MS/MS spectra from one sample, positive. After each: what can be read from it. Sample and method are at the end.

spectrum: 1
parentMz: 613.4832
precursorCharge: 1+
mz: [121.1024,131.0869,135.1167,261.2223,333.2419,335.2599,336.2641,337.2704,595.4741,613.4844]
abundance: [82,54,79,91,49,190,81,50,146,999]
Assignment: The ion is C39H65O5+. Confidence 0.98. It comes off at 675 s.
Peak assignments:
- 613.4844 = precursor
- 595.4741 = C39H63O4+
- 337.2704 = C21H37O3+
- 335.2599 = C21H35O3+
- 333.2419 = C21H33O3+
- 261.2223 = C18H29O+
- 135.1167 = C10H15+
- 121.1024 = C9H13+

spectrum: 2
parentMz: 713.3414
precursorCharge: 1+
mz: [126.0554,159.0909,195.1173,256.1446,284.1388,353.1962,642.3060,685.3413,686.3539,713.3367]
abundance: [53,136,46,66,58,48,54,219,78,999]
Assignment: Ion C37H45N8O7+, likely [M+H]+ of C37H44N8O7; structure open. Likely class: Carboxylic acids and derivatives. Confidence 0.93. It comes off at 239 s.
Chance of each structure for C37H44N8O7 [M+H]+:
- CC1NC(=O)CNC(=O)CNC(=O)C(Cc2ccccc2)NC(=O)C(Cc2c[nH]c3ccccc23)NC(=O)C2CCCN2C(=O)C2CCCN2C1=O (in silico) (21%)
- other (79%)
Peak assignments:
- 713.3367 = precursor
- 685.3413 = C36H45N8O6+
- 642.3060 = C34H40N7O6+
- 284.1388 = C16H18N3O2+
- 256.1446 = C15H18N3O+
- 195.1173 = C15H15+
- 159.0909 = C10H11N2+
- 126.0554 = C6H8NO2+

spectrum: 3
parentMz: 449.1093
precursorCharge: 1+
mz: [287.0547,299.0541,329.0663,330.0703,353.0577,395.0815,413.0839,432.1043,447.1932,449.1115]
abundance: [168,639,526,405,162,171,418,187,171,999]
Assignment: The ion is C21H21O11+. Confidence 0.99. It comes off at 137 s.
Peak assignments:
- 449.1115 = precursor
- 413.0839 = C21H17O9+
- 329.0663 = C17H13O7+
- 299.0541 = C16H11O6+
- 287.0547 = C15H11O6+

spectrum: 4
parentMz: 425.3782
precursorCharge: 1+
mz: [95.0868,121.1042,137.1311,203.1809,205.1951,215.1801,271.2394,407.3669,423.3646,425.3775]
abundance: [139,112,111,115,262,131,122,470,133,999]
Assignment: The ion is C30H49O+. Likely class: Prenol lipids. Confidence 1.00. It comes off at 658 s.
Peak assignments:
- 425.3775 = precursor
- 407.3669 = C30H47+
- 271.2394 = C20H31+
- 215.1801 = C16H23+
- 205.1951 = C15H25+
- 203.1809 = C15H23+
- 137.1311 = C10H17+
- 95.0868 = C7H11+

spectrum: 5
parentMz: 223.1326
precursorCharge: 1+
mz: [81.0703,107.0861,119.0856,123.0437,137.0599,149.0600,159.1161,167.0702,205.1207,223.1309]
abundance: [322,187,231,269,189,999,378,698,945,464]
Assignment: The ion is C13H19O3+. Confidence 1.00. It comes off at 121 s.
Peak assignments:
- 223.1309 = precursor
- 205.1207 = C13H17O2+
- 167.0702 = C9H11O3+
- 159.1161 = C12H15+
- 149.0600 = C9H9O2+
- 137.0599 = C8H9O2+
- 123.0437 = C7H7O2+
- 119.0856 = C9H11+
- 107.0861 = C8H11+
- 81.0703 = C6H9+

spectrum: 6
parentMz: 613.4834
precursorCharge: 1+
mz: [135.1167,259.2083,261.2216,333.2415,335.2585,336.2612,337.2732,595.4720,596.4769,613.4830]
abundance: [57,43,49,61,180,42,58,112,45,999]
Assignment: Ion C39H65O5+, likely [M+H]+ of C39H64O5; structure open. Likely class: Glycerolipids. Confidence 0.93. It comes off at 725 s.
Peak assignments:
- 613.4830 = precursor
- 595.4720 = C39H63O4+
- 337.2732 = C21H37O3+
- 335.2585 = C21H35O3+
- 333.2415 = C21H33O3+
- 261.2216 = C18H29O+
- 135.1167 = C10H15+

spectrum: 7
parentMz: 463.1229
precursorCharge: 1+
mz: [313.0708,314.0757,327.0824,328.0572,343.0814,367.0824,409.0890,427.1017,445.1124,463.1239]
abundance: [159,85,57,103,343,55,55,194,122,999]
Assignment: The ion is C22H23O11+. Likely class: Flavonoids. Confidence 1.00. It comes off at 157 s.
Peak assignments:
- 463.1239 = precursor
- 445.1124 = C22H21O10+
- 427.1017 = C22H19O9+
- 409.0890 = C22H17O8+
- 367.0824 = C20H15O7+
- 343.0814 = C18H15O7+
- 313.0708 = C17H13O6+

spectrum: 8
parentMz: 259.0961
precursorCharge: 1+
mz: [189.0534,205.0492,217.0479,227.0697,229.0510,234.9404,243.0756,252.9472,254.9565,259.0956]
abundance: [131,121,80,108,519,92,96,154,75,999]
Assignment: The ion is C15H15O4+. Confidence 0.91. It comes off at 360 s.
Chance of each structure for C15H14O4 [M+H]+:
- 4-methoxy-8,8-dimethylpyrano[2,3-f]chromen-2-one, COc1cc(=O)oc2c3c(ccc12)OC(C)(C)C=C3 (14%)
- 5-Methoxyseselin, COc1cc2c(c3oc(=O)ccc13)C=CC(C)(C)O2 (7%)
- Xanthoxyletin, COc1c2c(cc3oc(=O)ccc13)OC(C)(C)C=C2 (4%)
- other (75%)
Peak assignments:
- 259.0956 = precursor
- 229.0510 = C13H9O4+
- 227.0697 = C14H11O3+
- 217.0479 = C12H9O4+
- 205.0492 = C11H9O4+
- 189.0534 = C11H9O3+

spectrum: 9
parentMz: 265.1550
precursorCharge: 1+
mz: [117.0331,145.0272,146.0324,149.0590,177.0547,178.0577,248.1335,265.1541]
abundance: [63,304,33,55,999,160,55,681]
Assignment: Level 2: Feruloylputrescine | C14H20N2O3 | [M+H]+ | COc1cc(C=CC(=O)NCCCCN)ccc1O Isomers are not excluded. Class: Cinnamic acids and derivatives. It comes off at 99 s.
Peak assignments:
- 265.1541 = precursor
- 177.0547 = C10H9O3+ feruloyl acylium
- 149.0590 = C9H9O2+
- 145.0272 = C9H5O2+
- 117.0331 = C8H5O+

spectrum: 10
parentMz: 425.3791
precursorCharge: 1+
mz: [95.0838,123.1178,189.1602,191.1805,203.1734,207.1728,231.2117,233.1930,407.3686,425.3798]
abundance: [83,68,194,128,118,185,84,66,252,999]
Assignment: The ion is C30H49O+. Confidence 0.98. It comes off at 657 s.
Peak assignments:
- 425.3798 = precursor
- 407.3686 = C30H47+
- 231.2117 = C17H27+
- 207.1728 = C14H23O+
- 191.1805 = C14H23+
- 123.1178 = C9H15+

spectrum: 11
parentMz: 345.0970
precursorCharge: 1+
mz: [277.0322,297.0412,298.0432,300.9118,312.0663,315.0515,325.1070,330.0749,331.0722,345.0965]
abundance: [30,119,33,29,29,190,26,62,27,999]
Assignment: Ion C18H17O7+, likely [M+H]+ of C18H16O7; structure open. Confidence 0.91. It comes off at 309 s.
Chance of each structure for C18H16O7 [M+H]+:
- Xanthomicrol, COc1c(OC)c(O)c2c(=O)cc(-c3ccc(O)cc3)oc2c1OC (24%)
- 5,3'-Dihydroxy-7,8,2'-trimethoxyisoflavone, COc1cc(O)c2c(=O)c(-c3cccc(O)c3OC)coc2c1OC (3%)
- other (73%)
Peak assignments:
- 345.0965 = precursor
- 315.0515 = C16H11O7+
- 297.0412 = C16H9O6+
- 277.0322 = C13H9O7+

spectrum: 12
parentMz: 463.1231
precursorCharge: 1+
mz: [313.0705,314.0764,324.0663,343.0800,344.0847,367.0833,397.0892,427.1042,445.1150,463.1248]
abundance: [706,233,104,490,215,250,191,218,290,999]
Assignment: The ion is C22H23O11+. Likely class: Flavonoids. Confidence 1.00. It comes off at 159 s.
Peak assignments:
- 463.1248 = precursor
- 445.1150 = C22H21O10+
- 427.1042 = C22H19O9+
- 397.0892 = C21H17O8+
- 367.0833 = C20H15O7+
- 343.0800 = C18H15O7+
- 313.0705 = C17H13O6+

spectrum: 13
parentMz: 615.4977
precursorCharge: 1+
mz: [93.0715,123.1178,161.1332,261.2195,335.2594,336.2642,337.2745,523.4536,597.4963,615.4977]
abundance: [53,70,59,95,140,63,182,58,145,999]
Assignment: Tentative composition C39H67O5+. It comes off at 754 s.
Peak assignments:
- 615.4977 = precursor
- 523.4536 = C36H59O2+
- 337.2745 = C21H37O3+
- 335.2594 = C21H35O3+
- 261.2195 = C18H29O+
- 161.1332 = C12H17+
- 123.1178 = C9H15+

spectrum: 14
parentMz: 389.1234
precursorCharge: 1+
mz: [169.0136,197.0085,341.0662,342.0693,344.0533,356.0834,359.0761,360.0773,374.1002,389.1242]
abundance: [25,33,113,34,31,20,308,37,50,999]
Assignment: C20H20O8, seen as [M+H]+. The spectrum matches 5-Demethylnobiletin, COc1ccc(-c2cc(=O)c3c(O)c(OC)c(OC)c(OC)c3o2)cc1OC (MSI level 2). A positional isomer or stereoisomer could give the same spectrum. Class: Phenylpropanoids and polyketides > Flavonoids. It comes off at 361 s.
Peak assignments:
- 389.1242 = precursor
- 359.0761 = C18H15O8+
- 341.0662 = C18H13O7+
- 197.0085 = C8H5O6+
- 169.0136 = C7H5O5+

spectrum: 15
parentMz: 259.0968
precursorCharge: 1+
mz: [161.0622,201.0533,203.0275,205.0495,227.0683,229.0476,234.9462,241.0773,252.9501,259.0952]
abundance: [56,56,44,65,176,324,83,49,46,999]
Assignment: The ion is C15H15O4+. Confidence 0.98. It comes off at 167 s.
Chance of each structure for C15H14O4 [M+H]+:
- Xanthoxyletin, COc1c2c(cc3oc(=O)ccc13)OC(C)(C)C=C2 (8%)
- 4-methoxy-8,8-dimethylpyrano[2,3-f]chromen-2-one, COc1cc(=O)oc2c3c(ccc12)OC(C)(C)C=C3 (5%)
- 5-Methoxyseselin, COc1cc2c(c3oc(=O)ccc13)C=CC(C)(C)O2 (5%)
- other (82%)
Peak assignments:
- 259.0952 = precursor
- 229.0476 = C13H9O4+
- 227.0683 = C14H11O3+
- 205.0495 = C11H9O4+
- 201.0533 = C12H9O3+

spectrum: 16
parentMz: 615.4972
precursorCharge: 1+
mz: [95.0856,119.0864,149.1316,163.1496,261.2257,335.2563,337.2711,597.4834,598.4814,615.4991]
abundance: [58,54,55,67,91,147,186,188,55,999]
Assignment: Tentative composition C39H67O5+. It comes off at 753 s.
Peak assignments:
- 615.4991 = precursor
- 597.4834 = C39H65O4+
- 337.2711 = C21H37O3+
- 335.2563 = C21H35O3+
- 149.1316 = C11H17+
- 119.0864 = C9H11+
- 95.0856 = C7H11+

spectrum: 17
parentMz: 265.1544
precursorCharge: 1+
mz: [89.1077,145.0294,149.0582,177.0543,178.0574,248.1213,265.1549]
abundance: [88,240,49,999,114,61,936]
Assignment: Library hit: Feruloylputrescine; C14H20N2O3; [M+H]+; COc1cc(C=CC(=O)NCCCCN)ccc1O. It comes off at 101 s.
Peak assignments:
- 265.1549 = precursor
- 177.0543 = C10H9O3+ feruloyl acylium
- 149.0582 = C9H9O2+
- 145.0294 = C9H5O2+
- 89.1077 = C4H13N2+

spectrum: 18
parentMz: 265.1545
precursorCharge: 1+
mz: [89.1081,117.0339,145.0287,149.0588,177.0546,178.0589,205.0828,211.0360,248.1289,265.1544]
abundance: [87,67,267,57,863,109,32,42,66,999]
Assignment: C14H20N2O3, [M+H]+: Feruloylputrescine or an isomer (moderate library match). COc1cc(C=CC(=O)NCCCCN)ccc1O. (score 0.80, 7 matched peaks). It comes off at 90 s.
Peak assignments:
- 265.1544 = precursor
- 248.1289 = C14H18NO3+
- 177.0546 = C10H9O3+
- 149.0588 = C9H9O2+
- 145.0287 = C9H5O2+
- 117.0339 = C8H5O+
- 89.1081 = C4H13N2+

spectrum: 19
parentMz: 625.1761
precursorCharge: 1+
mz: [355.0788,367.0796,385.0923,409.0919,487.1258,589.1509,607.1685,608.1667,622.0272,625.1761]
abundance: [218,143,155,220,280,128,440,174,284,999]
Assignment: The ion is C28H33O16+. Confidence 1.00. It comes off at 131 s.
Peak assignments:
- 625.1761 = precursor
- 607.1685 = C28H31O15+
- 589.1509 = C28H29O14+
- 385.0923 = C20H17O8+
- 367.0796 = C20H15O7+
- 355.0788 = C19H15O7+

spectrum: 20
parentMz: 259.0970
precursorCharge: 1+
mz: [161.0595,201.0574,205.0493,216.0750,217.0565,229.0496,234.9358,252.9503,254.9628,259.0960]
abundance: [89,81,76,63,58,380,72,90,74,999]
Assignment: The ion is C15H15O4+. Confidence 0.98. It comes off at 368 s.
Chance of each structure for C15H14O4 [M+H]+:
- 4-methoxy-8,8-dimethylpyrano[2,3-f]chromen-2-one, COc1cc(=O)oc2c3c(ccc12)OC(C)(C)C=C3 (10%)
- 5-Methoxyseselin, COc1cc2c(c3oc(=O)ccc13)C=CC(C)(C)O2 (6%)
- other (84%)
Peak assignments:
- 259.0960 = precursor
- 229.0496 = C13H9O4+
- 205.0493 = C11H9O4+
- 161.0595 = C10H9O2+

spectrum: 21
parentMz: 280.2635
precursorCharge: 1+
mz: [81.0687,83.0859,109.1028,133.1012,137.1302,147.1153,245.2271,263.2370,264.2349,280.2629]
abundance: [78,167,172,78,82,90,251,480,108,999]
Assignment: The ion is C18H34NO+. Confidence 0.98. It comes off at 520 s.
Peak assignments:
- 280.2629 = precursor
- 263.2370 = C18H31O+
- 245.2271 = C18H29+
- 147.1153 = C11H15+
- 133.1012 = C10H13+
- 83.0859 = C6H11+
- 81.0687 = C6H9+

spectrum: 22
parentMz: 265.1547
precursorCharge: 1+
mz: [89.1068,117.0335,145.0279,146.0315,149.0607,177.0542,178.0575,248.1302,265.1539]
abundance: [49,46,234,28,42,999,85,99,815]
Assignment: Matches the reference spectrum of Feruloylputrescine. Formula C14H20N2O3, ion [M+H]+, structure COc1cc(C=CC(=O)NCCCCN)ccc1O. Isomers are not excluded. Class: Cinnamic acids and derivatives. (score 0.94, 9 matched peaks). It comes off at 100 s.
Peak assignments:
- 265.1539 = precursor
- 177.0542 = C10H9O3+ feruloyl acylium
- 149.0607 = C9H9O2+
- 145.0279 = C9H5O2+
- 117.0335 = C8H5O+
- 89.1068 = C4H13N2+

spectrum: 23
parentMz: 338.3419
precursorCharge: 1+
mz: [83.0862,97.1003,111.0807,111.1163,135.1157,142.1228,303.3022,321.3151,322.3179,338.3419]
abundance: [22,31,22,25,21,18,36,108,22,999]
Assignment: [M+H]+ of FA 22:1 amide, C22H43NO; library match, given at the level the spectrum supports. The chain is known only by its carbons and double bonds. It comes off at 684 s.
Peak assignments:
- 338.3419 = precursor
- 321.3151 = C22H41O+
- 303.3022 = C22H39+
- 142.1228 = C8H16NO+
- 135.1157 = C10H15+
- 111.1163 = C8H15+
- 111.0807 = C7H11O+
- 97.1003 = C7H13+
- 83.0862 = C6H11+

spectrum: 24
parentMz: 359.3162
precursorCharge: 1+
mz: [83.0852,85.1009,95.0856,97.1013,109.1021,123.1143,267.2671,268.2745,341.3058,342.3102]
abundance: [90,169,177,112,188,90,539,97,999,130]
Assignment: The ion is C21H43O4+. Likely class: Glycerolipids. Confidence 1.00. It comes off at 624 s.
Peak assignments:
- 341.3058 = C21H41O3+
- 267.2671 = C18H35O+
- 109.1021 = C8H13+
- 97.1013 = C7H13+
- 95.0856 = C7H11+
- 85.1009 = C6H13+
- 83.0852 = C6H11+

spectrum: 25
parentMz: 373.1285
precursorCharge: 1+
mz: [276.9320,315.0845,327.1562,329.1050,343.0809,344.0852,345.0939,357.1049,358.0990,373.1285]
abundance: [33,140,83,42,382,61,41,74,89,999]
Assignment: Ion C20H21O7+, likely [M+H]+ of C20H20O7; structure open. Likely class: Flavonoids. Confidence 0.93. It comes off at 275 s.
Chance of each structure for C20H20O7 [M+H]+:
- Sinensetin, COc1ccc(-c2cc(=O)c3c(OC)c(OC)c(OC)cc3o2)cc1OC (7%)
- Auranetin, COc1ccc(-c2oc3c(OC)c(OC)c(OC)cc3c(=O)c2OC)cc1 (5%)
- 3,4',5,6,8-Pentamethoxyflavone, COc1ccc(-c2oc3c(OC)cc(OC)c(OC)c3c(=O)c2OC)cc1 (3%)
- other (85%)
Peak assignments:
- 373.1285 = precursor
- 345.0939 = C18H17O7+
- 343.0809 = C18H15O7+
- 315.0845 = C17H15O6+

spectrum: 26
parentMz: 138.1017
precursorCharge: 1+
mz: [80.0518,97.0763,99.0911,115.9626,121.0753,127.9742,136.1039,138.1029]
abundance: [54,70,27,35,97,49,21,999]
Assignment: The ion is C7H12N3+. Confidence 0.98. It comes off at 877 s.
Peak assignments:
- 138.1029 = precursor
- 121.0753 = C7H9N2+
- 99.0911 = C5H11N2+
- 97.0763 = C5H9N2+

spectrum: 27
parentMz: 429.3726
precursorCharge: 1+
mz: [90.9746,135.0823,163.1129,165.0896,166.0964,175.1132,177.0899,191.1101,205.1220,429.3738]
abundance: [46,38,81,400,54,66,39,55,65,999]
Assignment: The ion is C29H49O2+. Confidence 0.99. It comes off at 766 s.
Peak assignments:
- 429.3738 = precursor
- 205.1220 = C13H17O2+
- 177.0899 = C11H13O2+
- 165.0896 = C10H13O2+
- 163.1129 = C11H15O+

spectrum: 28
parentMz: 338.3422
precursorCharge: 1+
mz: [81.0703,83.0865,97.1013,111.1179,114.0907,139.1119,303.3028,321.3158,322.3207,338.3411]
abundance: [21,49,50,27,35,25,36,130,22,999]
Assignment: [M+H]+ of FA 22:1 amide, C22H43NO; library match, given at the level the spectrum supports. The chain is known only by its carbons and double bonds. Belongs to fatty acid amide. It comes off at 683 s.
Peak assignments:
- 338.3411 = precursor
- 321.3158 = C22H41O+
- 303.3028 = C22H39+
- 139.1119 = C9H15O+
- 114.0907 = C6H12NO+
- 111.1179 = C8H15+
- 97.1013 = C7H13+
- 83.0865 = C6H11+
- 81.0703 = C6H9+

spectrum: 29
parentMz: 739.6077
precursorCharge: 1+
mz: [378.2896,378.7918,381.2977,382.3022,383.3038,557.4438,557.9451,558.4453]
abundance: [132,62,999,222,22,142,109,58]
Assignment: The ion is C42H84NaO8+. Confidence 0.97. It comes off at 627 s.
Peak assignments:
- 557.4438 = C32H61O7+

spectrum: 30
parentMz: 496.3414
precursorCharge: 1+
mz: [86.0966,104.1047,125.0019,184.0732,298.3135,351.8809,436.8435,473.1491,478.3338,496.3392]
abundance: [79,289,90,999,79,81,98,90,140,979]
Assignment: The ion is C24H51NO7P+. Confidence 1.00. It comes off at 439 s.
Peak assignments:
- 496.3392 = precursor
- 184.0732 = C5H15NO4P+
- 86.0966 = C5H12N+

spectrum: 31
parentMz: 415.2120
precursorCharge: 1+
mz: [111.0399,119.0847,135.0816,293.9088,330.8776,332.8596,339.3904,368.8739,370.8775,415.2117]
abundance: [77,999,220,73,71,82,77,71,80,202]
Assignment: The ion is C24H31O6+. Confidence 0.93. It comes off at 369 s.
Peak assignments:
- 415.2117 = precursor
- 135.0816 = C9H11O+
- 119.0847 = C9H11+

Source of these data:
Sample origin: Citrus sinensis
Mass spectrometer: maXis 4G
Preparation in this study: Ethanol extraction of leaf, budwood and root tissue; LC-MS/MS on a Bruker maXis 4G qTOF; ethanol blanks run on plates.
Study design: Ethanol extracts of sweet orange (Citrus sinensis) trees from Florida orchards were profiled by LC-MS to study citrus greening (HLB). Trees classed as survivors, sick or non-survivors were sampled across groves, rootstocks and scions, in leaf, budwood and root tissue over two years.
Extract: ethanol
Setting: orchard grove
Material: Leaf
Genotype: rootstock Swingle
Strain: Hamlin scion
Disease rating: 1
Health: Survivor
Project: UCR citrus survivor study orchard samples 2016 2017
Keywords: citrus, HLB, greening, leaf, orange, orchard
